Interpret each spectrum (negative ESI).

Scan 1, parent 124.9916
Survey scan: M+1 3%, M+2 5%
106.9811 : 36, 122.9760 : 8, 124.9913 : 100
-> Ion C2H5O4S-, likely [M-H]- of C2H6O4S; structure open. It comes off at 0.5 min.
Fragment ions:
- m/z 124.9913 C2H5O4S- precursor
- m/z 106.9811 C2H3O3S- (H2O lost)
Chance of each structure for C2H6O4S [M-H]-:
- 0.50 Isethionic acid, O=S(=O)(O)CCO
- 0.05 1-hydroxyethane-1-sulfonic acid, CC(O)S(=O)(=O)O
- 0.45 not listed

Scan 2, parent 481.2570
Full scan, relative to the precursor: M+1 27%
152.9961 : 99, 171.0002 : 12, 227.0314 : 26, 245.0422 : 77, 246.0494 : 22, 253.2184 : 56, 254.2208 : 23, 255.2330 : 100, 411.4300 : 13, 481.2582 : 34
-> Fragments are those of a lysophosphatidylglycerol. Mass fits LPG 16:1, C22H43O9P, as [M-H]-. It comes off at 7.0 min.
Fragment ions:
- m/z 481.2582 C22H42O9P- precursor
- m/z 255.2330 C16H31O2-
- m/z 253.2184 C16H29O2-
- m/z 152.9961 C3H6O5P-

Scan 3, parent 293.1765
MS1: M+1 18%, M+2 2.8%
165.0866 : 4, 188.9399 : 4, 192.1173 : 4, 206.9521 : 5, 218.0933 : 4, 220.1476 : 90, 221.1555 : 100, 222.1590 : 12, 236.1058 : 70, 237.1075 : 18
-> Ion formula C17H25O4-; adduct and structure open. It comes off at 13.7 min.
Fragment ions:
- m/z 236.1058 C13H16O4-•
- m/z 221.1555 C14H21O2- (C3H4O2 lost)
- m/z 220.1476 C14H20O2-•

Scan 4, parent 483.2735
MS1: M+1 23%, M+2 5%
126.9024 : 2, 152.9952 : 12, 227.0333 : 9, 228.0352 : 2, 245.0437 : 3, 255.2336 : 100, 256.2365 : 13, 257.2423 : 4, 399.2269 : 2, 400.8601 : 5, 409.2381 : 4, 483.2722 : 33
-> [M-H]- of LPG 16:0, C22H45O9P (rule-based lipid annotation). It comes off at 7.1 min.
Fragment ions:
- m/z 483.2722 C22H44O9P- precursor
- m/z 255.2336 C16H31O2-
- m/z 227.0333 C6H12O7P-
- m/z 152.9952 C3H6O5P-

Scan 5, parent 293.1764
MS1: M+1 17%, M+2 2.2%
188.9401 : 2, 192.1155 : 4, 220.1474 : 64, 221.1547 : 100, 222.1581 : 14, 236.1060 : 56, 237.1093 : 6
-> Ion formula C17H25O4-; adduct and structure open. It comes off at 5.5 min.
Fragment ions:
- m/z 236.1060 C13H16O4-•
- m/z 221.1547 C14H21O2- (C3H4O2 lost)
- m/z 220.1474 C14H20O2-•

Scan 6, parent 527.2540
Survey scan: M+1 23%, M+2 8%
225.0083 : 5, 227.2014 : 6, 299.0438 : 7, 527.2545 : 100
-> Ion formula C23H43O11S-; adduct and structure open. It comes off at 6.6 min.
Fragment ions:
- m/z 527.2545 C23H43O11S- precursor
- m/z 299.0438 C9H15O9S-
- m/z 227.2014 C14H27O2-
- m/z 225.0083 C6H9O7S-

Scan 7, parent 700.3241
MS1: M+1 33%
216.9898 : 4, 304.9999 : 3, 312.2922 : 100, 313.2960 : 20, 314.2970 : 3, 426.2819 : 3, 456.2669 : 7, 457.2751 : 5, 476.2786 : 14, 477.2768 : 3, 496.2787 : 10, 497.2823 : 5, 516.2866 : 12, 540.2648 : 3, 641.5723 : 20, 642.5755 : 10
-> Best formula C37H44FN7O6 as [M-H]-; not identified further. It comes off at 10.0 min.

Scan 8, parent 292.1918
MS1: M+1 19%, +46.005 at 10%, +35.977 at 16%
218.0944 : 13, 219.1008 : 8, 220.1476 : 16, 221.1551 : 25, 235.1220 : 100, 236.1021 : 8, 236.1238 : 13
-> Ion C17H26NO3-, likely [M-H]- of C17H27NO3; structure open. It comes off at 6.3 min.
Fragment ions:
- m/z 235.1220 C13H17NO3-•
- m/z 221.1551 C14H21O2- (C3H5NO lost)
- m/z 220.1476 C14H20O2-•
- m/z 218.0944 C13H14O3-•

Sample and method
Organism: Asparagopsis taxiformis
MS platform: Bruker timsTOF
Preparation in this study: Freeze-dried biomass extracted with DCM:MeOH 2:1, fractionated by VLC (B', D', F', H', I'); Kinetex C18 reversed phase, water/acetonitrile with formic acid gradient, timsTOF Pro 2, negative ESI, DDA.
Time: Fall
Material: gametophyte thalli
Sampling year: 2022
Sample metadata: fractiontype: I'; temp: 26
Title: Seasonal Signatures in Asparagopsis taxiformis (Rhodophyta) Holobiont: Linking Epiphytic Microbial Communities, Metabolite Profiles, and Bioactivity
